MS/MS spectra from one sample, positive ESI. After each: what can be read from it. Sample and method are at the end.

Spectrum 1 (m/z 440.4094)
strong (>30%): 340.321 [C21H42NO2+] 440.410 [precursor] 283.263
medium (5-30%): 300.290 [C18H38NO2+] 62.061 [C2H8NO+] 102.092 [C5H12NO+] 184.073 85.066 [C5H9O+]
weak (<5%): 123.117 [C9H15+] 57.071 [C4H9+] 299.259 81.071 83.086 95.086
Assignment: C27H54NO3+; most likely C27H53NO3 as [M+H]+. No structure assigned. Likely class: Fatty Acyls. (p = 0.98). RT 1048 s.
Possible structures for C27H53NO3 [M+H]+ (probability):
- CCCCCCCCCCCCCCCC(=O)OCCN1C(C)(C)CC(O)CC1(C)C (in silico), p=0.20
- other, p=0.80

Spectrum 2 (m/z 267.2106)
strong (>30%): 267.211 [precursor]
medium (5-30%): 185.133 [C14H17+] 211.149 [C16H19+] 183.117 [C14H15+] 197.132 [C15H17+] 225.164 171.117 [C13H15+] 157.101 [C12H13+] 95.086 [C7H11+] 169.102 [C13H13+] 147.117 [C11H15+]
weak (<5%): 199.148 [C15H19+] 67.055 [C5H7+] 81.070 [C6H9+] 133.101 [C10H13+] 131.085 [C10H11+] 141.070 [C11H9+] 239.180 [C18H23+] 92.030 175.112 173.133 [C13H17+] 119.086 [C9H11+] 129.070 [C10H9+] 143.086 [C11H11+] 145.102 [C11H13+] 109.101 [C8H13+] 69.071 [C5H9+] 159.116 57.071 [C4H9+] 123.118 [C9H15+] 187.148 [C14H19+] 91.055 [C7H7+] 117.071 [C9H9+] 71.086 [C5H11+] 155.086 [C12H11+] 107.086 [C8H11+]
Assignment: Composition C20H27+; not identified further. (p = 1.00). RT 1058 s.

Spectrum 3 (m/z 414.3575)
strong (>30%): 85.029 [C4H5O2+]
medium (5-30%): 414.358 [precursor] 60.082 [C3H10N+]
weak (<5%): 355.285 [C21H39O4+] 184.073 144.102
Assignment: [M+H]+ of CAR 17:0, C24H47NO4 (rule-based lipid annotation). Branching and the place of the chain on the backbone are not determined. RT 1048 s.

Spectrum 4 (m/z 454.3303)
strong (>30%): 62.061 [C2H8NO+] 75.045 [C3H7O2+]
medium (5-30%): 71.086 [C5H11+] 57.071 [C4H9+] 98.985 [H4O4P+] 85.029 [C4H5O2+] 85.102 [C6H13+] 184.073 [C5H15NO4P+] 57.034 [C3H5O+] 173.021 [C3H10O6P+] 142.027 [C2H9NO4P+] 155.011 [C3H8O5P+] 86.033 97.102 [C7H13+] 69.071 [C5H9+] 313.310 [C20H41O2+] 60.081 [C3H10N+] 83.086 [C6H11+]
weak (<5%): 283.127 124.016 [C2H7NO3P+] 86.097 313.276 109.102 325.304 325.351 123.054 56.058 135.990 99.117
Assignment: Composition C22H49NO6P+; not identified further. Likely class: Glycerophospholipids. (p = 1.00). RT 1046 s.

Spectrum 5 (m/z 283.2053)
strong (>30%): 283.206 [precursor] 265.195 [C20H25+]
medium (5-30%): 195.117 [C15H15+] 209.133 [C16H17+] 199.149 [C15H19+] 223.149 [C17H19+] 183.117 [C14H15+] 185.133 [C14H17+] 157.101 [C12H13+] 129.070 [C10H9+] 171.117 [C13H15+] 197.133 [C15H17+] 239.179 181.101 [C14H13+] 155.086 [C12H11+] 169.101 [C13H13+] 255.211 [C19H27+] 95.086 [C7H11+] 67.055 [C5H7+] 81.070 [C6H9+]
weak (<5%): 143.086 [C11H11+] 213.127 [C15H17O+] 85.065 [C5H9O+] 237.166 141.070 [C11H9+] 199.112 [C14H15O+] 241.159 [C17H21O+] 227.143 [C16H19O+] 83.086 [C6H11+] 117.070 [C9H9+] 121.101 [C9H13+] 187.112 [C13H15O+] 71.050 [C4H7O+] 69.071 [C5H9+] 173.133 [C13H17+] 92.031
Assignment: Composition C20H27O+; not identified further. (p = 1.00). RT 1053 s.

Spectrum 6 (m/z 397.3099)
strong (>30%): 397.310 [precursor] 369.316 [C26H41O+] 351.305 379.300 [C27H39O+] 95.086 [C7H11+] 191.107 [C12H15O2+] 145.101 [C11H13+] 107.086 [C8H11+] 81.071 [C6H9+] 109.102 [C8H13+] 239.179 [C18H23+] 69.071 [C5H9+] 163.112 [C11H15O+] 173.096 [C12H13O+] 159.117 [C12H15+]
medium (5-30%): 205.195 [C15H25+] 267.175 [C19H23O+] 93.070 [C7H9+] 121.101 [C9H13+] 83.086 [C6H11+] 183.117 [C14H15+] 133.101 [C10H13+] 57.071 [C4H9+] 131.086 [C10H11+] 361.289 71.086 [C5H11+] 135.117 [C10H15+] 197.133 [C15H17+] 157.101 [C12H13+] 123.117 [C9H15+] 185.132 [C14H17+] 175.112 [C12H15O+] 311.273 149.133 [C11H17+] 147.117 [C11H15+] 97.102 [C7H13+]
Assignment: Composition C27H41O2+; not identified further. (p = 1.00). RT 1060 s.

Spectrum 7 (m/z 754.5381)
strong (>30%): 95.086 [C7H11+] 184.073 [C5H15NO4P+] 81.071 [C6H9+] 327.289 57.071 [C4H9+] 67.055 [C5H7+] 109.102 [C8H13+] 97.102 [C7H13+] 119.086 [C9H11+] 71.086 [C5H11+] 83.086 [C6H11+] 93.070 [C7H9+] 613.520 [C40H69O4+] 85.102 [C6H13+] 69.071 [C5H9+] 91.055 [C7H7+] 105.070 [C8H9+]
medium (5-30%): 121.101 [C9H13+] 133.101 [C10H13+] 79.055 [C6H7+] 123.117 [C9H15+] 161.133 [C12H17+] 107.086 [C8H11+] 363.291 [C23H39O3+] 135.117 [C10H15+] 131.086 [C10H11+] 55.055 [C4H7+] 111.117 [C8H15+] 147.117 [C11H15+] 145.102 [C11H13+] 86.097 [C5H12N+] 57.034 [C3H5O+] 137.133 [C10H17+] 175.149 [C13H19+] 97.065 [C6H9O+] 203.179 [C15H23+]
Assignment: Composition C42H77NO8P+; not identified further. (p = 1.00). RT 1047 s.

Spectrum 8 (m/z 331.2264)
strong (>30%): 97.065 [C6H9O+] 331.227 [precursor] 55.019 [C3H3O+] 57.034 [C3H5O+] 299.200
medium (5-30%): 131.086 [C10H11+] 259.170 [C17H23O2+] 117.070 [C9H9+] 185.133 [C14H17+] 201.128 [C14H17O+] 243.175 [C17H23O+] 159.117 [C12H15+] 183.118 [C14H15+] 171.117 [C13H15+] 157.101 [C12H13+] 81.070 [C6H9+] 197.133 [C15H17+] 227.144 [C16H19O+] 281.191 [C20H25O+] 129.070 [C10H9+] 79.055 [C6H7+] 91.055 [C7H7+] 313.216 145.102 [C11H13+] 169.102 [C13H13+] 119.086 [C9H11+] 93.070 [C7H9+] 69.071 [C5H9+] 98.985 95.086 [C7H11+] 109.065 [C7H9O+] 85.066 [C5H9O+] 105.070 [C8H9+] 67.055 [C5H7+] 239.180 [C18H23+] 187.112 [C13H15O+]
Assignment: Composition C21H31O3+; not identified further. (p = 1.00). RT 1052 s.

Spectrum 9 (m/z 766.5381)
strong (>30%): 184.074 [C5H15NO4P+] 341.306 [C21H41O3+] 95.086 [C7H11+] 57.071 [C4H9+] 71.086 [C5H11+] 81.070 [C6H9+] 67.055 [C5H7+] 91.055 [C7H7+]
medium (5-30%): 85.102 [C6H13+] 109.102 [C8H13+] 93.070 [C7H9+] 79.055 [C6H7+] 131.086 [C10H11+] 97.102 [C7H13+] 117.070 [C9H9+] 69.071 [C5H9+] 119.086 [C9H11+] 83.086 [C6H11+] 145.102 [C11H13+] 105.070 [C8H9+] 55.055 [C4H7+] 133.102 [C10H13+] 159.117 [C12H15+] 107.086 [C8H11+] 121.102 [C9H13+] 123.117 [C9H15+] 625.517 328.264 111.117 [C8H15+] 201.164 [C15H21+] 86.097 [C5H12N+] 173.133 [C13H17+] 395.315 147.117 [C11H15+] 267.269 [C18H35O+] 97.065 [C6H9O+]
Assignment: Composition C43H77NO8P+; not identified further. (p = 1.00). RT 1051 s.

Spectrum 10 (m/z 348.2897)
strong (>30%): 62.061 [C2H8NO+]
medium (5-30%): 166.087 [C9H12NO2+] 287.238 [C20H31O+] 121.101 [C9H13+] 133.102 [C10H13+] 203.180 [C15H23+] 269.228 [C20H29+] 119.086 [C9H11+] 81.070 [C6H9+] 245.227 [C18H29+] 348.289 [precursor] 95.086 [C7H11+] 189.164 [C14H21+] 93.070 [C7H9+] 177.164 [C13H21+] 149.097 [C10H13O+] 136.062 107.087 [C8H11+] 67.055 [C5H7+] 131.086 [C10H11+] 79.055 [C6H7+] 137.133 [C10H17+] 96.986 135.102 84.114 80.027
Assignment: NAE 20:4, C22H37NO2, [M+H]+; N-acylethanolamine by its class-specific fragments. The chain is known only by its carbons and double bonds. RT 1060 s.

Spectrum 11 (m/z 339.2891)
strong (>30%): 69.071 [C5H9+] 83.086 [C6H11+] 97.102 [C7H13+] 95.086 [C7H11+] 339.290 [precursor] 81.070 [C6H9+] 55.055 [C4H7+] 57.034 [C3H5O+] 109.102 [C8H13+] 67.055 [C5H7+] 57.071 [C4H9+] 135.117 [C10H15+] 121.102 [C9H13+]
medium (5-30%): 71.086 [C5H11+] 93.070 [C7H9+] 107.086 [C8H11+] 149.133 [C11H17+] 111.117 [C8H15+] 85.102 [C6H13+] 123.117 [C9H15+] 97.065 [C6H9O+] 92.037 163.149 [C12H19+] 79.055 [C6H7+] 111.081 [C7H11O+] 125.096 [C8H13O+] 113.097 [C7H13O+] 265.254 [C18H33O+] 71.050 [C4H7O+]
weak (<5%): 151.148 [C11H19+] 85.066 [C5H9O+] 139.112 [C9H15O+] 247.243 [C18H31+] 137.133 73.029 99.081
Assignment: C21H39O3+; most likely C21H40O4 as [M+H-H2O]+. No structure assigned. (p = 0.98). RT 1047 s.

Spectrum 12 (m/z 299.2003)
strong (>30%): 299.201 [precursor] 281.190 [C20H25O+] 57.034 [C3H5O+] 215.143 [C15H19O+]
medium (5-30%): 243.174 227.144 [C16H19O+] 143.086 [C11H11+] 95.086 [C7H11+] 209.133 [C16H17+] 57.071 [C4H9+] 131.086 [C10H11+] 197.133 [C15H17+] 183.117 [C14H15+] 81.071 [C6H9+] 281.051 263.179 157.102 [C12H13+] 129.070 [C10H9+] 71.086 [C5H11+] 117.070 [C9H9+] 225.164 [C17H21+] 69.071 [C5H9+] 201.129 [C14H17O+] 185.097 [C13H13O+] 67.055 [C5H7+] 105.071 [C8H9+] 145.101 [C11H13+] 109.101 [C8H13+] 171.117 [C13H15+] 97.102 [C7H13+] 93.070 [C7H9+] 169.101 [C13H13+] 185.134 [C14H17+] 85.066 [C5H9O+] 155.085 [C12H11+] 55.055 [C4H7+]
Assignment: Composition C20H27O2+; not identified further. (p = 1.00) May be an in-source fragment of scan 8. RT 1051 s.

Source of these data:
Source: Caenorhabditis elegans
Mass spectrometer: Q Exactive HF
Preparation in this study: Methanol extraction of lyophilized worm pellets or spent medium; Vanquish UHPLC, Hypersil GOLD C18, water-acetonitrile with 0.1% formic acid; Q Exactive HF, positive mode, MS2 acquisition.
Sample: genotype: glo-1 null mutant; method: MS2 acquisition: top5; material: worm body (endo-metabolome)
Study: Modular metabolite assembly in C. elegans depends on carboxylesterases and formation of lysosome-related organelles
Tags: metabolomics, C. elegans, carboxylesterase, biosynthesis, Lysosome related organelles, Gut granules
